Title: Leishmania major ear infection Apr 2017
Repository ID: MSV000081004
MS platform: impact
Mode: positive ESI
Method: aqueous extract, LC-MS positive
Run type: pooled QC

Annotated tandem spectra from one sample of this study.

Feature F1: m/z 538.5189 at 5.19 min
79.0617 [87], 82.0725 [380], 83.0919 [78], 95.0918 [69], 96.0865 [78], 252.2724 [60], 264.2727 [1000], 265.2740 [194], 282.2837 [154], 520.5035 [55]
Lipid: Cer 18:1;O2/16:0 (C34H67NO3, [M+H]+).

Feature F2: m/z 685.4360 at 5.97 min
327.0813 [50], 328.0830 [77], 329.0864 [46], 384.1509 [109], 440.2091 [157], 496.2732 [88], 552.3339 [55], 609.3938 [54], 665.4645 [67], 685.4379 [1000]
Ion formula C42H63NaO4P+; adduct and structure open. This ion alone may not settle the call.

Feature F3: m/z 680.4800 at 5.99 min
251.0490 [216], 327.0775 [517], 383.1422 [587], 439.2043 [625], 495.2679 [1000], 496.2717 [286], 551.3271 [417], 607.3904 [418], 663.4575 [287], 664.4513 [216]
Ion formula C42H67NO4P+; adduct and structure open.

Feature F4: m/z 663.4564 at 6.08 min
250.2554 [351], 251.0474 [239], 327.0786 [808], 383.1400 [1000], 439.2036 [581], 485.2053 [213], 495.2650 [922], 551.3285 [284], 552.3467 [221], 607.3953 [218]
Ion formula C42H64O4P+; adduct and structure open.
Chance of each structure for C42H63O4P [M+H]+: Tris(2,4-di-tert-butylphenyl)phosphate, CC(C)(C)c1ccc(OP(=O)(Oc2ccc(C(C)(C)C)cc2C(C)(C)C)Oc2ccc(C(C)(C)C)cc2C(C)(C)C)c(C(C)(C)C)c1 (14%); other (86%)
